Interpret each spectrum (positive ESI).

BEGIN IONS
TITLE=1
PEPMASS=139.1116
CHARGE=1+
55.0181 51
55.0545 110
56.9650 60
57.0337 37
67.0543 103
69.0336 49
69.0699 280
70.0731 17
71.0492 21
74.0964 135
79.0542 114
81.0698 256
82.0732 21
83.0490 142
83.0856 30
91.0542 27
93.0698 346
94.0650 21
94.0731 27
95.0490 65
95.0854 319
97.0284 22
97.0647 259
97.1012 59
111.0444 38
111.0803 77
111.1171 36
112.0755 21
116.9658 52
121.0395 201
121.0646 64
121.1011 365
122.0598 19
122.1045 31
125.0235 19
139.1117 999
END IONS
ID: Ion formula C9H15O+; adduct and structure open. Possibly formed in the source. RT = 3.9 min.
Peaks:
- 139.1117: precursor
- 121.1011: C9H13+ loss of H2O
- 111.1171: C8H15+ loss of CO
- 111.0803: C7H11O+ loss of C2H4
- 97.1012: C7H13+ loss of C2H2O
- 97.0647: C6H9O+ loss of C3H6
- 95.0854: C7H11+ loss of C2H4O
- 95.0490: C6H7O+ loss of C3H8
- 93.0698: C7H9+ loss of C2H6O
- 91.0542: C7H7+ loss of C2H8O
- 83.0856: C6H11+ loss of C3H4O
- 83.0490: C5H7O+ loss of C4H8
- 81.0698: C6H9+ loss of C3H6O
- 79.0542: C6H7+ loss of C3H8O
- 71.0492: C4H7O+ loss of C5H8
- 69.0699: C5H9+ loss of C4H6O
- 69.0336: C4H5O+ loss of C5H10
- 67.0543: C5H7+ loss of C4H8O
- 57.0337: C3H5O+ loss of C6H10
- 55.0545: C4H7+ loss of C5H8O
- 55.0181: C3H3O+ loss of C6H12

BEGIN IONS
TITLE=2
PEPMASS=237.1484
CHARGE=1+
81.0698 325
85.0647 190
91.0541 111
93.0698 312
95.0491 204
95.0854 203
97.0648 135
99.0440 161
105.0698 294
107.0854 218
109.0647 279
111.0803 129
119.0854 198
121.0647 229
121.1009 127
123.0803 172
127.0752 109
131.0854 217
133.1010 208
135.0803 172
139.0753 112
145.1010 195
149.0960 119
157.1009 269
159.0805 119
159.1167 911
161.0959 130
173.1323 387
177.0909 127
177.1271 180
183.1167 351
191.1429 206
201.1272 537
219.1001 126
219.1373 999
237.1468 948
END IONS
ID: Ion C14H21O3+, likely [M+H]+ of C14H20O3; structure open. RT = 4.0 min.
Peaks:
- 237.1468: precursor
- 219.1373: C14H19O2+ loss of H2O
- 201.1272: C14H17O+ loss of 2 H2O
- 191.1429: C13H19O+ loss of CH2O2
- 183.1167: C14H15+ loss of 3 H2O
- 177.1271: C12H17O+ loss of C2H4O2
- 177.0909: C11H13O2+ loss of C3H8O
- 173.1323: C13H17+ loss of CH2O2 + H2O
- 161.0959: C11H13O+ loss of C3H8O2
- 159.1167: C12H15+ loss of C2H6O3
- 159.0805: C11H11O+ loss of C3H10O2
- 157.1009: C12H13+ loss of C2H8O3
- 149.0960: C10H13O+ loss of C4H8O2
- 145.1010: C11H13+ loss of C3H8O3
- 139.0753: C8H11O2+ loss of C6H10O
- 135.0803: C9H11O+
- 133.1010: C10H13+
- 131.0854: C10H11+
- 127.0752: C7H11O2+
- 123.0803: C8H11O+
- 121.1009: C9H13+
- 121.0647: C8H9O+
- 119.0854: C9H11+
- 111.0803: C7H11O+
- 109.0647: C7H9O+
- 107.0854: C8H11+
- 105.0698: C8H9+
- 99.0440: C5H7O2+
- 97.0648: C6H9O+
- 95.0854: C7H11+
- 95.0491: C6H7O+
- 93.0698: C7H9+
- 91.0541: C7H7+
- 85.0647: C5H9O+
- 81.0698: C6H9+

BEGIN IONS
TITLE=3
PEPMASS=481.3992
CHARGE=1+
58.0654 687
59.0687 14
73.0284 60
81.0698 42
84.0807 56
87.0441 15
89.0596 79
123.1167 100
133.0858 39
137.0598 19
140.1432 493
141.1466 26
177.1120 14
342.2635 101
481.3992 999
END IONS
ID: Bis(2,2,6,6-tetramethyl-4-piperidyl)sebacate, C28H52N2O4, [M+H]+, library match (level 2). SMILES CC1(C)CC(OC(=O)CCCCCCCCC(=O)OC2CC(C)(C)NC(C)(C)C2)CC(C)(C)N1. Belongs to Lipids and lipid-like molecules / Fatty Acyls. RT = 4.0 min.
Peaks:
- 481.3992: precursor
- 342.2635: C19H36NO4+ (*OC(=O)CCCCCCCCC(=O)OC1CC(C)(C)NC(C)(C)C1)
- 140.1432: C9H18N+ (*C1CC(C)(C)NC(C)(C)C1)
- 123.1167: C9H15+
- 84.0807: C5H10N+ tetrahydropyridinium (piperidine type)
- 81.0698: C6H9+
- 73.0284: C3H5O2+
- 58.0654: C3H8N+

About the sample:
Source given for the study: built environment
MS platform: Q Exactive
Run details: surface location: stair_handrail; method: C18 positive ESI Q Exactive Plus; setting: office building; material: metal surface swab; extract: 50% ethanol
Study: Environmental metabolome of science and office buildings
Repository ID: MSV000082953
